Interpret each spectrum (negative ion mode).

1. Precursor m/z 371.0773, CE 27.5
**dominant (over 50%)** 295.0612 [C17H11O5- loss of C2H4O3]	109.0296 [C6H5O2-]
**major (20 to 50%)** 159.0452 [C10H7O2-]	75.0088 [C2H3O3-]
**minor (5 to 20%)** 296.0648	203.0351 [C11H7O4-]	175.0400 [C10H7O3-]
**trace (up to 5%)** 371.0765 [precursor]	313.0722	267.0662	253.0509	185.0245	110.0330
Call: The ion is C19H15O8-. (p = 1.00).

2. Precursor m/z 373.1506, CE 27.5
**dominant (over 50%)** 89.0245 [C3H5O3-]	71.0139 [C3H3O2-]	59.0139 [C2H3O2-]
**major (20 to 50%)** 373.1503 [precursor]	337.0563	149.0609 [C9H9O2-]	119.0351 [C4H7O4-]	113.0245 [C5H5O3-]	101.0245 [C4H5O3-]
**minor (5 to 20%)** 297.0701	277.0347	237.0397	210.0685 [C14H10O2-•]	179.0561 [C6H11O6-]	177.0195 [C9H5O4-]	167.1078 [C10H15O2-]	161.0453 [C6H9O5-]	161.0247 [C9H5O3-]	149.0971 [C10H13O-]	109.0296 [C6H5O2-]	85.0295 [C4H5O2-]	75.0088 [C2H3O3-]
Call: The ion is C17H25O9-. (p = 1.00).

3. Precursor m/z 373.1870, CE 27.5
**dominant (over 50%)** 59.0139 [C2H3O2-]
**minor (5 to 20%)** 113.0246 [C5H5O3-]	101.0245 [C4H5O3-]	89.0244 [C3H5O3-]	75.0088 [C2H3O3-]	73.0297 [C3H5O2-]	71.0138 [C3H3O2-]
**trace (up to 5%)** 161.0456	119.0353	85.0297	83.0141
Call: Ion C18H29O8-, likely [M-H]- of C18H30O8; structure open. (p = 0.96).

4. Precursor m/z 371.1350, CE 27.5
**dominant (over 50%)** 371.1350 [precursor]	89.0245 [C3H5O3-]	59.0139 [C2H3O2-]
**major (20 to 50%)** 295.0615	119.0351 [C4H7O4-]	109.0296 [C6H5O2-]	101.0245 [C4H5O3-]	71.0139 [C3H3O2-]
**minor (5 to 20%)** 185.0242	165.0557 [C9H9O3-]	159.0452 [C10H7O2-]	113.0246 [C5H5O3-]	85.0296 [C4H5O2-]	75.0088 [C2H3O3-]
**trace (up to 5%)** 203.0352	175.0403	143.0347	136.0530	95.0139	83.0139	72.9931	58.0059
Call: Ion C17H23O9-, likely [M-H]- of C17H24O9; structure open. (p = 0.96).

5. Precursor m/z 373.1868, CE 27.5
**dominant (over 50%)** 373.1855 [precursor]	101.0245 [C4H5O3-]	71.0139 [C3H3O2-]	59.0138 [C2H3O2-]
**major (20 to 50%)** 161.0456	113.0246 [C5H5O3-]	89.0245 [C3H5O3-]	85.0296 [C4H5O2-]	73.0295 [C3H5O2-]
**minor (5 to 20%)** 159.0300	119.0350 [C4H7O4-]	99.0089	95.0139 [C5H3O2-]	83.0140 [C4H3O2-]	57.0345 [C3H5O-]	55.0189 [C3H3O-]
**trace (up to 5%)** 143.0347 [C6H7O4-]	97.0295	87.0088 [C3H3O3-]	75.0088	72.9931 [C2HO3-]	58.0060
Call: Formula C18H30O8, ion [M-H]-. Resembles 2-[2-[(Z)-pent-2-enyl]-3-[3,4,5-trihydroxy-6-(hydroxymethyl)oxan-2-yl]oxycyclopentyl]acetic acid (CCC=CCC1C(CC(=O)O)CCC1OC1OC(CO)C(O)C(O)C1O) but not peak for peak; possibly an isomer.

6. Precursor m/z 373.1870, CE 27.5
**dominant (over 50%)** 59.0138 [C2H3O2-]
**major (20 to 50%)** 101.0245 [C4H5O3-]	73.0295 [C3H5O2-]	71.0139 [C3H3O2-]
**minor (5 to 20%)** 331.1758	256.0981	161.0458	113.0246 [C5H5O3-]	89.0245 [C3H5O3-]	85.0296 [C4H5O2-]	83.0140 [C4H3O2-]	75.0088
**trace (up to 5%)** 373.1863 [precursor]	313.1655	298.1085	143.0352	131.0355	119.0350 [C4H7O4-]	99.0088	95.0140 [C5H3O2-]	57.0345	55.0189 [C3H3O-]
Call: Tentative: 2-[2-[(Z)-pent-2-enyl]-3-[3,4,5-trihydroxy-6-(hydroxymethyl)oxan-2-yl]oxycyclopentyl]acetic acid (C18H30O8, [M-H]-), C(=CCC1C(CC(=O)O)CCC1OC1OC(CO)C(O)C(O)C1O)CC, or a close isomer.

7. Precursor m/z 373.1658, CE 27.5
**dominant (over 50%)** 329.1759 [C20H25O4- loss of CO2]
**major (20 to 50%)** 373.1652 [precursor]	285.1862 [C19H25O2- loss of C2O4]
**minor (5 to 20%)** 330.1789	243.1752 [C17H23O-]
**trace (up to 5%)** 305.1763	287.1649	286.1886	261.1857	259.1707	257.1910	191.1435	135.0450	91.0554	59.0136
Call: Ion C21H25O6-, likely [M-H]- of C21H26O6; structure open. (p = 0.98).

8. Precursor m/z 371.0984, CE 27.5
**dominant (over 50%)** 209.0456 [C10H9O5-]
**major (20 to 50%)** 191.0351 [C10H7O4-]
**minor (5 to 20%)** 371.0983 [precursor]	295.0617	210.0490	165.0559 [C9H9O3-]	147.0453 [C9H7O2-]	109.0296 [C6H5O2-]	72.9931 [C2HO3-]
**trace (up to 5%)** 251.0559	233.0455	192.0388	163.0404	161.0613	159.0453	135.0452	119.0503	75.0088 [C2H3O3-]
Call: Ion C16H19O10-, likely [M-H]- of C16H20O10; structure open. (p = 0.98).

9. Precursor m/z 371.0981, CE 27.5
**dominant (over 50%)** 295.0612	109.0295 [C6H5O2-]
**major (20 to 50%)** 311.0774 [C14H15O8- loss of C2H4O2]	251.0558	209.0455 [C10H9O5-]	191.0350 [C10H7O4-]	185.0244	159.0452 [C10H7O2-]	75.0088 [C2H3O3-]
**minor (5 to 20%)** 371.0995 [precursor]	296.0648	281.0666 [C13H13O7- loss of C3H6O3]	233.0458 [C12H9O5-]	203.0352 [C11H7O4-]	186.0320	175.0401 [C10H7O3-]	161.0608 [C10H9O2-]	147.0454 [C9H7O2-]	123.0454 [C7H7O2-]	72.9931 [C2HO3-]
**trace (up to 5%)** 173.0241	110.0330
Call: The ion is C16H19O10-. (p = 0.98).

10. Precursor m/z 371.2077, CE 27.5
**dominant (over 50%)** 283.1342 [C18H19O3- loss of CH12O4]	101.0245 [C4H5O3-]	71.0139 [C3H3O2-]	59.0138 [C2H3O2-]
**major (20 to 50%)** 228.0425	227.0351	161.0457 [C6H9O5-]	113.0246 [C5H5O3-]	89.0246 [C3H5O3-]	85.0296 [C4H5O2-]	73.0295 [C3H5O2-]
**minor (5 to 20%)** 353.1395	311.1289	309.1493	301.1447 [C18H21O4- loss of CH10O3]	200.0478 [C12H8O3-•]	199.0402 [C12H7O3-]	172.0532 [C11H8O2-•]	119.0351 [C4H7O4-]	109.0295 [C6H5O2-]	99.0089 [C4H3O3-]	83.0140 [C4H3O2-]
Call: Ion C19H31O7-, likely [M-H]- of C19H32O7; structure open. (p = 0.93).

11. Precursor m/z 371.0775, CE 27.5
**dominant (over 50%)** 295.0611 [C17H11O5- loss of C2H4O3]	109.0296 [C6H5O2-]
**major (20 to 50%)** 159.0453 [C10H7O2-]	75.0088 [C2H3O3-]
**minor (5 to 20%)** 296.0645	203.0350 [C11H7O4-]	185.0245	175.0402 [C10H7O3-]
**trace (up to 5%)** 371.0777 [precursor]	277.0498	269.0812	267.0658	253.0509	186.0315	173.0244	157.0298	147.0453	145.0300	123.0452	110.0329	59.0138
Call: The ion is C19H15O8-. (p = 1.00).

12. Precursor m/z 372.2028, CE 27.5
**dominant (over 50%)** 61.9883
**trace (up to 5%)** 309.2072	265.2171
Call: The ion is C18H30NO7-. (p = 1.00).

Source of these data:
Study organism: Nephrolepis auriculata
MS platform: Q Exactive
Title: Reference metabolome of Nephrolepis auriculata, several tissues, redundant spectra removed
